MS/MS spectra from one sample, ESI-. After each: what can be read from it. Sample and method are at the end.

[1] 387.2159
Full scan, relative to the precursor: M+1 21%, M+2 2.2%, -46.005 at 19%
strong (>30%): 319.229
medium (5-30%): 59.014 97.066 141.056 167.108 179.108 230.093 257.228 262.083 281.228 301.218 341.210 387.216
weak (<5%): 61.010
The ion is C21H32NaO5-. Likely class: Fatty Acyls. Another ion of the same compound would help confirm this. Confidence 0.98. RT 9.1 min. Collision energy 40.
Peaks:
- 387.216 precursor
- 341.210 C20H30NaO3- (CH2O2 lost)
- 319.229 C20H31O3- (CHNaO2 lost)
- 301.218 C20H29O2- (CH3NaO3 lost)
- 262.083 C12H15NaO5-•
- 257.228 C19H29-
- 179.108 C11H15O2-
- 167.108 C10H15O2-
- 141.056 C7H9O3-
- 97.066 C6H9O-
- 59.014 C2H3O2-

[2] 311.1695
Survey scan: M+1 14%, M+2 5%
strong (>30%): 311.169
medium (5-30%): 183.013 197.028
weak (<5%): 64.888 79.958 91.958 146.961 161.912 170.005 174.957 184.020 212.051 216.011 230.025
Ion C17H27O3S-, likely [M-H]- of C17H28O3S; structure open. Confidence 0.94. RT 9.1 min. Collision energy 40.
Peaks:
- 311.169 precursor
- 197.028 C9H9O3S-
- 183.013 C8H7O3S-
Candidates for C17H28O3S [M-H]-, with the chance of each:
- 4-undecan-3-ylbenzenesulfonic acid, CCCCCCCCC(CC)c1ccc(S(=O)(=O)O)cc1 (0.13)
- 4-undecan-6-ylbenzenesulfonic acid, CCCCCC(CCCCC)c1ccc(S(=O)(=O)O)cc1 (0.11)
- C11-LAS, CCCCCCC(CCCC)c1ccc(S(=O)(=O)O)cc1 (0.07)
- 4-undecan-2-ylbenzenesulfonic acid, CCCCCCCCCC(C)c1ccc(S(=O)(=O)O)cc1 (0.07)
- something else (0.62)

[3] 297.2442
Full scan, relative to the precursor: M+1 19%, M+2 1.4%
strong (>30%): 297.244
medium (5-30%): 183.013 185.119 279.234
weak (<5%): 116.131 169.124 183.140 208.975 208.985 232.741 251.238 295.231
The ion is C18H33O3-. Confidence 1.00. RT 9.1 min. Collision energy 40.
Peaks:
- 297.244 precursor
- 279.234 C18H31O2- (H2O lost)
- 251.238 C17H31O- (CH2O2 lost)
- 185.119 C10H17O3-
- 183.140 C11H19O2-
- 169.124 C10H17O2-

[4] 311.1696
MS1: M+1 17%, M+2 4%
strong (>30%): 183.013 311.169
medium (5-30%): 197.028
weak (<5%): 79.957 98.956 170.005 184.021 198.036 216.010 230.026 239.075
Ion C17H27O3S-, likely [M-H]- of C17H28O3S; structure open. Likely class: Benzene and substituted derivatives. Confidence 0.98. RT 9.1 min. Collision energy 40.
Peaks:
- 311.169 precursor
- 197.028 C9H9O3S-
- 183.013 C8H7O3S-
Candidates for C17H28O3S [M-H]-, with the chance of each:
- 4-undecan-3-ylbenzenesulfonic acid, CCCCCCCCC(CC)c1ccc(S(=O)(=O)O)cc1 (0.13)
- 4-undecan-6-ylbenzenesulfonic acid, CCCCCC(CCCCC)c1ccc(S(=O)(=O)O)cc1 (0.11)
- C11-LAS, CCCCCCC(CCCC)c1ccc(S(=O)(=O)O)cc1 (0.07)
- 4-undecan-2-ylbenzenesulfonic acid, CCCCCCCCCC(C)c1ccc(S(=O)(=O)O)cc1 (0.07)
- something else (0.62)

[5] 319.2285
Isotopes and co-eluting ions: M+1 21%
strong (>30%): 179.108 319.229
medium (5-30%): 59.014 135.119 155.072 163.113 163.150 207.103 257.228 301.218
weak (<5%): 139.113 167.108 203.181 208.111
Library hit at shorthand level: FA 20:4;O | C20H32O3 | [M-H]-. RT 9.2 min. Collision energy 40.
Peaks:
- 319.229 precursor
- 301.218 C20H29O2- (H2O lost)
- 257.228 C19H29- (CH2O3 lost)
- 207.103 C12H15O3-
- 203.181 C15H23-
- 179.108 C11H15O2-
- 163.150 C12H19-
- 163.113 C11H15O-
- 139.113 C9H15O-
- 135.119 C10H15-
- 59.014 C2H3O2-

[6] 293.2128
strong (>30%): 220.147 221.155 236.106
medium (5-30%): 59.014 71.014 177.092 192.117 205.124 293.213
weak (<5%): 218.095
Ion C18H29O3-, likely [M-H]- of C18H30O3; structure open. Confidence 0.95. RT 9.2 min. Collision energy 40.
Peaks:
- 293.213 precursor
- 221.155 C14H21O2- (C4H8O lost)
- 220.147 C14H20O2-•
- 205.124 C13H17O2- (C5H12O lost)
- 177.092 C11H13O2-
- 71.014 C3H3O2-
- 59.014 C2H3O2-

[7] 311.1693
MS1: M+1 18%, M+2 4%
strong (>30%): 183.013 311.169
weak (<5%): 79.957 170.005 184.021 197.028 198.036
The ion is C17H27O3S-. Likely class: Benzene and substituted derivatives. Confidence 1.00. RT 9.3 min. Collision energy 40.
Peaks:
- 311.169 precursor
- 183.013 C8H7O3S-

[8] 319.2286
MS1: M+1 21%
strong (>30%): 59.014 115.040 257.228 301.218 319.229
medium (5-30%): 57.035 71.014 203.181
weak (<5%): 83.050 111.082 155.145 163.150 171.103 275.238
[M-H]- of FA 20:4;O, C20H32O3; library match, given at the level the spectrum supports. RT 9.3 min. Collision energy 40.
Peaks:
- 319.229 precursor
- 301.218 C20H29O2- (H2O lost)
- 275.238 C19H31O- (CO2 lost)
- 257.228 C19H29- (CH2O3 lost)
- 203.181 C15H23-
- 163.150 C12H19-
- 115.040 C5H7O3-
- 83.050 C5H7O-
- 71.014 C3H3O2-
- 59.014 C2H3O2-
- 57.035 C3H5O-

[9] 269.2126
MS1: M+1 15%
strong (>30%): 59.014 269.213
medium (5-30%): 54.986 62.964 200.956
The ion is C16H29O3-. Confidence 0.95. RT 9.3 min. Collision energy 40.
Peaks:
- 269.213 precursor
- 59.014 C2H3O2-

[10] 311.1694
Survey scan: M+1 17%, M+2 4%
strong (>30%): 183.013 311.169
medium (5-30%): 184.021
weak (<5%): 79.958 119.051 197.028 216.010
Ion C17H27O3S-, likely [M-H]- of C17H28O3S; structure open. Likely class: Benzene and substituted derivatives. Confidence 0.99. RT 9.3 min. Collision energy 40.
Peaks:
- 311.169 precursor
- 197.028 C9H9O3S-
- 184.021 C8H8O3S-•
- 183.013 C8H7O3S-
Candidates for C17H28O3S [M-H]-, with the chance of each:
- 4-undecan-3-ylbenzenesulfonic acid, CCCCCCCCC(CC)c1ccc(S(=O)(=O)O)cc1 (0.13)
- 4-undecan-6-ylbenzenesulfonic acid, CCCCCC(CCCCC)c1ccc(S(=O)(=O)O)cc1 (0.11)
- C11-LAS, CCCCCCC(CCCC)c1ccc(S(=O)(=O)O)cc1 (0.07)
- 4-undecan-2-ylbenzenesulfonic acid, CCCCCCCCCC(C)c1ccc(S(=O)(=O)O)cc1 (0.07)
- something else (0.62)

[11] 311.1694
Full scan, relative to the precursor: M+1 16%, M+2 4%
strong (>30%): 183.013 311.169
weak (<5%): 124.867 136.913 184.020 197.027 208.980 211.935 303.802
Ion C17H27O3S-, likely [M-H]- of C17H28O3S; structure open. Confidence 0.98. RT 9.4 min. Collision energy 40.
Peaks:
- 311.169 precursor
- 183.013 C8H7O3S-
Candidates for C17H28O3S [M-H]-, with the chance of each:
- 4-undecan-3-ylbenzenesulfonic acid, CCCCCCCCC(CC)c1ccc(S(=O)(=O)O)cc1 (0.13)
- 4-undecan-6-ylbenzenesulfonic acid, CCCCCC(CCCCC)c1ccc(S(=O)(=O)O)cc1 (0.11)
- C11-LAS, CCCCCCC(CCCC)c1ccc(S(=O)(=O)O)cc1 (0.07)
- 4-undecan-2-ylbenzenesulfonic acid, CCCCCCCCCC(C)c1ccc(S(=O)(=O)O)cc1 (0.07)
- something else (0.62)

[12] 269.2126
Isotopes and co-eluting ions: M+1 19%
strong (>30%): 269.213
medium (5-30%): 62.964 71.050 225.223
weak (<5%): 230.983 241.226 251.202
Ion C16H29O3-, likely [M-H]- of C16H30O3; structure open. Confidence 0.72. RT 9.4 min. Collision energy 40.
Peaks:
- 269.213 precursor
- 251.202 C16H27O2- (H2O lost)
- 225.223 C15H29O- (CO2 lost)
- 71.050 C4H7O-
Candidates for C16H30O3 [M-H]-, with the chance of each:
- 15-oxo-hexadecanoic acid, CC(=O)CCCCCCCCCCCCCC(=O)O (0.08)
- 16-oxohexadecanoic acid, O=CCCCCCCCCCCCCCCC(=O)O (0.07)
- something else (0.85)

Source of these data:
Source: Homo sapiens
Instrument: Thermo Q Exactive HF-X Orbitrap
Preparation in this study: Cells extracted with methanol:acetonitrile:water (2:2:1), dried, reconstituted in 50% methanol; UPLC BEH C18, positive and negative ESI, Q Exactive HF-X, full scan 70-1050 m/z with data-dependent MS/MS.
Material: monocytes (cultured cells)
Method: reversed phase C18, negative mode
Treatment: untreated control
Sample metadata: chromatography: Reversed phase; ACQUITY UPLC BEH C18 (100 x 2.1mm,1.7um); sample source: Cultured cells
Project: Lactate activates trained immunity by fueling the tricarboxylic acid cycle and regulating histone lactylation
